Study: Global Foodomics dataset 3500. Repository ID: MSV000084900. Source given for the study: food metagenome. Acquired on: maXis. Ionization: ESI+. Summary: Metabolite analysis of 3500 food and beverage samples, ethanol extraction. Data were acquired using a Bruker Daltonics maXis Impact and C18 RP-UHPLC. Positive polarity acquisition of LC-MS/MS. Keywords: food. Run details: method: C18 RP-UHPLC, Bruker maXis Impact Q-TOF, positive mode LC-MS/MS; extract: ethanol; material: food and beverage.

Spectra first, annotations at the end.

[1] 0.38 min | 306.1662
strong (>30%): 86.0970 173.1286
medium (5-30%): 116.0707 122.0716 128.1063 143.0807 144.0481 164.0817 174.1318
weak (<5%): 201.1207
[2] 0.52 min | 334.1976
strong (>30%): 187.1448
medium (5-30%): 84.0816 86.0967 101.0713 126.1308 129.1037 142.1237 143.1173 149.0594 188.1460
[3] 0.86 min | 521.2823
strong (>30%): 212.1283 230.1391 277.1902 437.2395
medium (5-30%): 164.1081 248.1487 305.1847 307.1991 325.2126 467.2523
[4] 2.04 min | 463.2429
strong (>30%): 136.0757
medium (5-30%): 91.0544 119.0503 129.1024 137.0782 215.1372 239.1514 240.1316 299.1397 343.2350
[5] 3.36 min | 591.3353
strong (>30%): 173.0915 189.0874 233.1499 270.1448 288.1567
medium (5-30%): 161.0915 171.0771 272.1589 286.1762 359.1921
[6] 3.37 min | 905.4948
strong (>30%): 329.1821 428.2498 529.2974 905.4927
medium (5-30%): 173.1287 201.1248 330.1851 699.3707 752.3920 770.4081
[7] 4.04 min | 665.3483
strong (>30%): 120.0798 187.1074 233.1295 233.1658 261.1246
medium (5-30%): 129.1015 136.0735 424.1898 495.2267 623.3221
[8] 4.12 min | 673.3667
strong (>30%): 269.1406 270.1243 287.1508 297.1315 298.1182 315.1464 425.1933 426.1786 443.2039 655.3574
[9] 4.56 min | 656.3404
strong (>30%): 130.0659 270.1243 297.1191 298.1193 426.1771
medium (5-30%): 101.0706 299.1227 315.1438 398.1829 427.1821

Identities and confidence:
1 (306.1662): Ion C12H24N3O6+, likely [M+H]+ of C12H23N3O6; structure open.
Candidates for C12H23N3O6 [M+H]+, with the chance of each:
  Ser-Leu-Ser, CC(C)CC(NC(=O)C(N)CO)C(=O)NC(CO)C(=O)O: 0.18
  Leu-Ser-Ser, CC(C)CC(N)C(=O)NC(CO)C(=O)NC(CO)C(=O)O: 0.03
  other: 0.79
Annotated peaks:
  86.0970: C5H12N+
  116.0707: C5H10NO2+
  122.0716: C6H8N3+
  128.1063: C7H14NO+
  143.0807: C6H11N2O2+
  164.0817: C8H10N3O+
  173.1286: C8H17N2O2+
2 (334.1976): Ion C14H28N3O6+, likely [M+H]+ of C14H27N3O6; structure open.
Annotated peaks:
  84.0816: C5H10N+
  86.0967: C5H12N+
  101.0713: C4H9N2O+
  142.1237: C8H16NO+
  143.1173: C7H15N2O+
  149.0594: C9H9O2+
  187.1448: C9H19N2O2+
3 (521.2823): Ion C22H41N4O10+, likely [M+H]+ of C22H40N4O10; structure open.
Annotated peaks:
  212.1283: C11H18NO3+
  230.1391: C11H20NO4+
  248.1487: C11H22NO5+
  277.1902: C16H25N2O2+
  325.2126: C17H29N2O4+
  467.2523: C22H35N4O7+ (loss of 3 H2O)
4 (463.2429): No annotation.
5 (591.3353): Ion C25H47N6O10+, likely [M+H]+ of C25H46N6O10; structure open. Likely class: Carboxylic acids and derivatives.
Annotated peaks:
  161.0915: C6H13N2O3+
  171.0771: C7H11N2O3+
  173.0915: C7H13N2O3+
  270.1448: C12H20N3O4+
  272.1589: C10H20N6O3+•
  286.1762: C13H24N3O4+
6 (905.4948): Ion C38H69N10O15+, likely [M+H]+ of C38H68N10O15; structure open.
Candidates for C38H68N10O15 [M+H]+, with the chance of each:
  CC(NC(=O)C(NC(=O)C(CO)NC(=O)C(NC(=O)C(NC(=O)C(CCC(N)=O)NC(=O)C(NC(=O)C(N)C(C)O)C(C)C)C(C)C)C(C)O)C(C)O)C(=O)NC(C(=O)O)C(C)C: 0.10
  CC(C)CC(NC(=O)C(N)CO)C(=O)NC(CCC(N)=O)C(=O)NC(C(=O)NC(C(=O)NC(CO)C(=O)NC(C(=O)NC(C)C(=O)NC(C(=O)O)C(C)C)C(C)O)C(C)O)C(C)C (in silico): 0.04
  other: 0.86
Annotated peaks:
  173.1287: C8H17N2O2+
  752.3920: C32H58N5O15+
  905.4927: C38H69N10O15+ (precursor)
7 (665.3483): Formula C36H41FN10O2 ([M+H]+), rings plus double bonds: 21. No structure assigned.
Annotated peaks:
  129.1015: C6H13N2O+
  233.1295: C13H17N2O2+
  261.1246: C12H14FN6+
  495.2267: C27H27N8O2+
  623.3221: C35H40FN8O2+ (loss of CH2N2)
8 (673.3667): Ion C32H49N8O8+, likely [M+H]+ of C32H48N8O8; structure open.
Candidates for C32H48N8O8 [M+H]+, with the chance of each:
  CC(C)CC(NC(=O)C(NC(=O)C(CCC(N)=O)NC(=O)C(Cc1c[nH]c2ccccc12)NC(=O)C(N)CCC(N)=O)C(C)C)C(=O)O (in silico): 0.12
  other: 0.88
Annotated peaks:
  269.1406: C15H17N4O+
  270.1243: C15H16N3O2+
  297.1315: C11H17N6O4+
  298.1182: C16H16N3O3+
  315.1464: C16H19N4O3+
  426.1786: C21H24N5O5+
  443.2039: C21H27N6O5+
  655.3574: C32H47N8O7+ (loss of H2O)
9 (656.3404): Ion C32H46N7O8+, likely [M+H]+ of C32H45N7O8; structure open.
Candidates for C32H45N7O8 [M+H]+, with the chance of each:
  CC(C)CC(NC(=O)C(NC(=O)C(CCC(N)=O)NC(=O)C(Cc1c[nH]c2ccccc12)NC(=O)C1CCC(=O)N1)C(C)C)C(=O)O (in silico): 0.11
  CCC(C)C(NC(=O)C(NC(=O)C(CCC(N)=O)NC(=O)C(Cc1c[nH]c2ccccc12)NC(=O)C1CCC(=O)N1)C(C)C)C(=O)O (in silico): 0.06
  other: 0.83
Annotated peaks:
  101.0706: C4H9N2O+
  130.0659: C9H8N+
  270.1243: C15H16N3O2+
  297.1191: C12H17N4O5+
  298.1193: C16H16N3O3+
  426.1771: C21H24N5O5+
